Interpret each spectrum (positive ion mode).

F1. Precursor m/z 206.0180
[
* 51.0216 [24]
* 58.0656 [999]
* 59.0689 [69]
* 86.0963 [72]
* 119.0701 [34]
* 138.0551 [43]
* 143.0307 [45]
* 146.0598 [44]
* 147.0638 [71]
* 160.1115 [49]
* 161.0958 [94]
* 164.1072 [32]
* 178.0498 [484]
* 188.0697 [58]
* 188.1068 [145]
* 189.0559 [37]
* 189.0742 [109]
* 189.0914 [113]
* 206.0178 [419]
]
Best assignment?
No annotation. tR 1.1 min.

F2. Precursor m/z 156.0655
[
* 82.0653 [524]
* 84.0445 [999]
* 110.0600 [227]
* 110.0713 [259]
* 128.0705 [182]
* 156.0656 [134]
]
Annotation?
Composition C7H10NO3+; not identified further. tR 0.4 min.
Annotated peaks: m/z 82.0653 C5H8N+ loss of C2H2O3 | m/z 84.0445 C4H6NO+ loss of C3H4O2 | m/z 110.0600 C6H8NO+ loss of CH2O2 | m/z 128.0705 C6H10NO2+ loss of CO | m/z 156.0656 C7H10NO3+ (precursor)

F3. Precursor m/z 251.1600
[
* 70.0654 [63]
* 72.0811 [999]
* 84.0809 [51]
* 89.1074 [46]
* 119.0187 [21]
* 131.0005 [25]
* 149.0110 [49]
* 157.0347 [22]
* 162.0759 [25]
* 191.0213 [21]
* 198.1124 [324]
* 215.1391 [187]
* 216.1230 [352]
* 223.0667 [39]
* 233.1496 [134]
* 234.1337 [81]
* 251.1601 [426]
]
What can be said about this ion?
Likely formula C10H22N2O5 ([M+H]+, ion C10H23N2O5+). Class: Organooxygen compounds. tR 0.3 min.
Annotated peaks: m/z 70.0654 C4H8N+ | m/z 72.0811 C4H10N+ | m/z 84.0809 C5H10N+ | m/z 89.1074 C4H13N2+ | m/z 198.1124 C10H16NO3+ loss of 2 H2O + NH3 | m/z 215.1391 C10H19N2O3+ loss of 2 H2O | m/z 216.1230 C10H18NO4+ loss of H2O + NH3 | m/z 233.1496 C10H21N2O4+ loss of H2O | m/z 234.1337 C10H20NO5+ loss of NH3 | m/z 251.1601 C10H23N2O5+ (precursor)
Candidates for C10H22N2O5 [M+H]+, with the chance of each: NCCCCNCC(=O)C(O)C(O)C(O)CO (in silico) 0.05 | NCCCCNC1C(O)OC(CO)C(O)C1O (in silico) 0.04 | NCCCCNCC1(O)OC(CO)C(O)C1O (in silico) 0.04 | NCCCCNC(C=O)C(O)C(O)C(O)CO (in silico) 0.03 | not listed 0.84

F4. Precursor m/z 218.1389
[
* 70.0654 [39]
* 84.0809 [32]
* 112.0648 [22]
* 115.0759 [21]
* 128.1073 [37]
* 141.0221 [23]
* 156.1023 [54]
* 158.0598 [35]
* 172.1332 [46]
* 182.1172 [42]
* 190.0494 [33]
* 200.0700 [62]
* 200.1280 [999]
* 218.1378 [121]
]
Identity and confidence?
Composition C10H20NO4+; not identified further. tR 0.8 min.
Annotated peaks: m/z 156.1023 C8H14NO2+ loss of C2H6O2 | m/z 172.1332 C9H18NO2+ loss of CH2O2 | m/z 182.1172 C10H16NO2+ loss of 2 H2O | m/z 200.1280 C10H18NO3+ loss of H2O | m/z 218.1378 C10H20NO4+ (precursor)

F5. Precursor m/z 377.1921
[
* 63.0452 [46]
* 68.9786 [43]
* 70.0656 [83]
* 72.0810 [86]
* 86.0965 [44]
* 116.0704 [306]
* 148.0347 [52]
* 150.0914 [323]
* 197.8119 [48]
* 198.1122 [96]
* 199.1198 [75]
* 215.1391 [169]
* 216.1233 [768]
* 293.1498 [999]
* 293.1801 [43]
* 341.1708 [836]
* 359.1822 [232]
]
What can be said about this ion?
Likely formula C16H28N2O8 ([M+H]+, ion C16H29N2O8+). Class: Carboxylic acids and derivatives. tR 0.6 min.
Annotated peaks: m/z 70.0656 C4H8N+ | m/z 72.0810 C4H10N+ | m/z 86.0965 C5H12N+ | m/z 116.0704 C5H10NO2+ | m/z 150.0914 C9H12NO+ | m/z 198.1122 C10H16NO3+ | m/z 215.1391 C10H19N2O3+ | m/z 216.1233 C10H18NO4+ | m/z 293.1498 C15H21N2O4+ loss of CH8O4 | m/z 341.1708 C16H25N2O6+ loss of 2 H2O | m/z 359.1822 C16H27N2O7+ loss of H2O
Candidates for C16H28N2O8 [M+H]+, with the chance of each: CC(C)C(NCC(=O)C(O)C(O)C(O)CO)C(=O)N1CCCC1C(=O)O (in silico) 0.09 | CC(C)C(NCC1(O)OC(CO)C(O)C1O)C(=O)N1CCCC1C(=O)O (in silico) 0.05 | not listed 0.86

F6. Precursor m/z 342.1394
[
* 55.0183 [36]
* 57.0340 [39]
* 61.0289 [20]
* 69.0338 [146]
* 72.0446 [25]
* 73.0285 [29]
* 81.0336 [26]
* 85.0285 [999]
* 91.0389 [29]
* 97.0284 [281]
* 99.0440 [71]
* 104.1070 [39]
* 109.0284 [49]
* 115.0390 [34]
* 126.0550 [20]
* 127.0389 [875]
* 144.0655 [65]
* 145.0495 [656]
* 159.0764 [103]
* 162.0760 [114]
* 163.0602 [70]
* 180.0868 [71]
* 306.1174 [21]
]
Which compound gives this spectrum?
Likely formula C12H20O10 ([M+NH4]+, ion C12H24NO10+). tR 0.4 min.
Annotated peaks: m/z 69.0338 C4H5O+ | m/z 85.0285 C4H5O2+ | m/z 97.0284 C5H5O2+ | m/z 99.0440 C5H7O2+ | m/z 109.0284 C6H5O2+ | m/z 127.0389 C6H7O3+ | m/z 145.0495 C6H9O4+ | m/z 162.0760 C6H12NO4+ | m/z 163.0602 C6H11O5+ | m/z 180.0868 C6H14NO5+
Candidates for C12H20O10 [M+NH4]+, with the chance of each: bis-fructose 2',1:2,1'-dianhydride, OCC1OC2(COC3(CO2)OC(CO)C(O)C3O)C(O)C1O 0.11 | OCC1OC(O)C(O)C(O)C1OC1OC2COC(C2O)C1O 0.10 | OCC1OC2OCC3(OCC(O)C(O)C3O)OC2C(O)C1O 0.10 | OCC1OC2OC3C(OC(CO)C(O)C3O)OC2C(O)C1O 0.10 | OCC1OC2OCC3(OC(CO)C(O)C3O)OC2C(O)C1O 0.09 | not listed 0.50

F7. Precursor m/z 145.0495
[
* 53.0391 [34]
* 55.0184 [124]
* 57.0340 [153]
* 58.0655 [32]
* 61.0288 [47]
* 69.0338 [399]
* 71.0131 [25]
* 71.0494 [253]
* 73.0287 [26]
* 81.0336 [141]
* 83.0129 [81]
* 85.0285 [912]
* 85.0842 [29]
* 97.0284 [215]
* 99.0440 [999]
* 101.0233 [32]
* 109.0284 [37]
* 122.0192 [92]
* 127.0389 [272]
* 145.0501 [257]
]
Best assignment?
Level 3: related to the [M+H-H2O]+ ion of Monomethyl glutaric acid, COC(=O)CCCC(=O)O, with +O (+15.9949 Da). That gives C6H9O4+. Likely change: an extra oxygen (hydroxylated or oxidized form). The link is tentative. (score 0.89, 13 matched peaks). tR 0.5 min.
Annotated peaks: m/z 53.0391 C4H5+ loss of C2H4O4 | m/z 55.0184 C3H3O+ loss of C3H6O3 | m/z 57.0340 C3H5O+ loss of C3H4O3 | m/z 61.0288 C2H5O2+ loss of C4H4O2 | m/z 69.0338 C4H5O+ loss of C2H4O3 | m/z 71.0131 C3H3O2+ loss of C3H6O2 | m/z 71.0494 C4H7O+ loss of C2H2O3 | m/z 73.0287 C3H5O2+ loss of C3H4O2 | m/z 81.0336 C5H5O+ loss of CH2O2 + H2O | m/z 85.0285 C4H5O2+ loss of C2H4O2 | m/z 97.0284 C5H5O2+ loss of CH4O2 | m/z 99.0440 C5H7O2+ loss of CH2O2 | m/z 101.0233 C4H5O3+ loss of C2H4O | m/z 127.0389 C6H7O3+ loss of H2O | m/z 145.0501 C6H9O4+ (precursor)

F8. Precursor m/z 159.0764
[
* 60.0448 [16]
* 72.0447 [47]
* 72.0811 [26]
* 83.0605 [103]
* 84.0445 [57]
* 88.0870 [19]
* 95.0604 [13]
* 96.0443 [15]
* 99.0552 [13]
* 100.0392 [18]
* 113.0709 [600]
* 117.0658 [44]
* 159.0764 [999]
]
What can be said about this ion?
Neutral formula C6H10N2O3 ([M+H]+); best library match 5-hydroxyectoine, SMILES CC1=NC(C(=O)O)C(O)CN1. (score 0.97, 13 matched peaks). tR 0.3 min.
Annotated peaks: m/z 60.0448 C2H6NO+ loss of C4H5NO2 | m/z 72.0447 C3H6NO+ loss of C3H5NO2 | m/z 83.0605 C4H7N2+ loss of C2H4O3 | m/z 84.0445 C4H6NO+ loss of C2H5NO2 | m/z 95.0604 C5H7N2+ loss of CH2O2 + H2O | m/z 96.0443 C5H6NO+ loss of CH5NO2 | m/z 99.0552 C4H7N2O+ loss of C2H4O2 | m/z 100.0392 C4H6NO2+ loss of C2H5NO | m/z 113.0709 C5H9N2O+ loss of CH2O2 | m/z 117.0658 C4H9N2O2+ loss of C2H2O | m/z 159.0764 C6H11N2O3+ (precursor)

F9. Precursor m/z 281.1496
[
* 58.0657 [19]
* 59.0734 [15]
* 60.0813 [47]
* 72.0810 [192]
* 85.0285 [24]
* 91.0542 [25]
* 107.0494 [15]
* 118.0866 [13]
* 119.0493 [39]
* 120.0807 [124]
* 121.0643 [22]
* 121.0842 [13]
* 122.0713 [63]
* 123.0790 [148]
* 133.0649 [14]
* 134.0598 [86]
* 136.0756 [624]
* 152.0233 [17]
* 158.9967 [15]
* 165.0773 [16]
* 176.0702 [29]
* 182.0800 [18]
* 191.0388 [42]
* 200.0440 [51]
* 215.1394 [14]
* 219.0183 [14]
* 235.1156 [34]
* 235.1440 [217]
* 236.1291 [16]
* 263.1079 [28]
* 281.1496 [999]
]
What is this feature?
Level 3: C14H20N2O4 | [M+H]+ | Tyrosyl-Valine or isomer | CC(C)C(NC(=O)C(N)Cc1ccc(O)cc1)C(=O)O. Class: Organic acids and derivatives / Carboxylic acids and derivatives. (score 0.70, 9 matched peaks). tR 0.6 min.
Annotated peaks: m/z 72.0810 C4H10N+ | m/z 91.0542 C7H7+ | m/z 118.0866 C5H12NO2+ | m/z 119.0493 C8H7O+ | m/z 121.0643 C8H9O+ | m/z 136.0756 C8H10NO+ | m/z 235.1440 C13H19N2O2+ loss of CH2O2 | m/z 281.1496 C14H21N2O4+ (precursor)

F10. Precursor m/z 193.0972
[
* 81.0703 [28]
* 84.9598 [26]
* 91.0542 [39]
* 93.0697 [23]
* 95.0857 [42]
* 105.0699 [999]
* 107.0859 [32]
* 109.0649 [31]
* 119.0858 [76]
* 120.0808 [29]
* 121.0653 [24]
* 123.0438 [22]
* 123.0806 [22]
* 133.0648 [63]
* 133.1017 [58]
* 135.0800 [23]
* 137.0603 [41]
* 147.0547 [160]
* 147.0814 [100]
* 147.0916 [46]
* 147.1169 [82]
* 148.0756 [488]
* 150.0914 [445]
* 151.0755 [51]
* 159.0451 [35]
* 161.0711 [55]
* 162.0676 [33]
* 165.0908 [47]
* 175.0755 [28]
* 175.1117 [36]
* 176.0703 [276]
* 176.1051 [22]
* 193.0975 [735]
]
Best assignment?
Composition C10H13N2O2+; not identified further. tR 0.7 min.
Annotated peaks: m/z 95.0857 C7H11+ loss of C3H2N2O2 | m/z 105.0699 C8H9+ loss of C2H4N2O2 | m/z 119.0858 C9H11+ loss of CH2N2O2 | m/z 133.0648 C9H9O+ loss of CH4N2O | m/z 137.0603 C8H9O2+ loss of C2H4N2 | m/z 147.0547 C8H7N2O+ loss of C2H6O | m/z 147.0916 C9H11N2+ loss of CH2O2 | m/z 148.0756 C9H10NO+ loss of CH3NO | m/z 150.0914 C9H12NO+ loss of HNCO | m/z 151.0755 C9H11O2+ loss of CH2N2 | m/z 161.0711 C9H9N2O+ loss of CH4O | m/z 176.0703 C10H10NO2+ loss of NH3 | m/z 193.0975 C10H13N2O2+ (precursor)
Candidates for C10H12N2O2 [M+H]+, with the chance of each: N-carbamoyl-2-(4-methylphenyl)acetamide, Cc1ccc(CC(=O)NC(N)=O)cc1 0.36 | N-carbamoyl-2-(3-methylphenyl)acetamide, Cc1cccc(CC(=O)NC(N)=O)c1 0.06 | not listed 0.58

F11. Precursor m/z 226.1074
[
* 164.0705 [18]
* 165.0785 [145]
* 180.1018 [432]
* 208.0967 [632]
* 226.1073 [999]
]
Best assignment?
Likely formula C11H15NO4 ([M+H]+, ion C11H16NO4+). tR 0.7 min.
Annotated peaks: m/z 165.0785 C9H11NO2+• | m/z 180.1018 C10H14NO2+ loss of CH2O2 | m/z 208.0967 C11H14NO3+ loss of H2O | m/z 226.1073 C11H16NO4+ (precursor)
Candidates for C11H15NO4 [M+H]+, with the chance of each: CC12C(=O)N(CCO)C(=O)C1C1CCC2O1 0.14 | not listed 0.86

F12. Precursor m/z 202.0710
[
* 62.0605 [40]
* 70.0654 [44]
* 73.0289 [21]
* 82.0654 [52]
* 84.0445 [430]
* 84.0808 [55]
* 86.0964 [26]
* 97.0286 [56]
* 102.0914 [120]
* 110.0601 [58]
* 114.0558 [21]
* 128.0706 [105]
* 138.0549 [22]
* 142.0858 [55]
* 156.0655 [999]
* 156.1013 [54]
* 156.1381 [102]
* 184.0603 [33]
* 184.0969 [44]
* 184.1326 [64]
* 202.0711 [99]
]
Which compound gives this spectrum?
Likely formula C8H11NO5 ([M+H]+, ion C8H12NO5+). Class: Carboxylic acids and derivatives. tR 0.4 min.
Annotated peaks: m/z 62.0605 C2H8NO+ | m/z 70.0654 C4H8N+ | m/z 82.0654 C5H8N+ | m/z 84.0445 C4H6NO+ | m/z 84.0808 C5H10N+ | m/z 97.0286 C5H5O2+ | m/z 102.0914 C5H12NO+ loss of C3O4 | m/z 110.0601 C6H8NO+ loss of C2H4O4 | m/z 128.0706 C6H10NO2+ loss of C2H2O3 | m/z 156.0655 C7H10NO3+ loss of CH2O2 | m/z 202.0711 C8H12NO5+ (precursor)
Candidates for C8H11NO5 [M+H]+, with the chance of each: 1-(1-carboxyethyl)-5-oxopyrrolidine-2-carboxylic acid, CC(C(=O)O)N1C(=O)CCC1C(=O)O 0.43 | 1-(2-carboxyethyl)-5-oxopyrrolidine-2-carboxylic acid, O=C(O)CCN1C(=O)CCC1C(=O)O 0.05 | not listed 0.52

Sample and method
Source given for the study: environmental samples
MS platform: Q Exactive
Method: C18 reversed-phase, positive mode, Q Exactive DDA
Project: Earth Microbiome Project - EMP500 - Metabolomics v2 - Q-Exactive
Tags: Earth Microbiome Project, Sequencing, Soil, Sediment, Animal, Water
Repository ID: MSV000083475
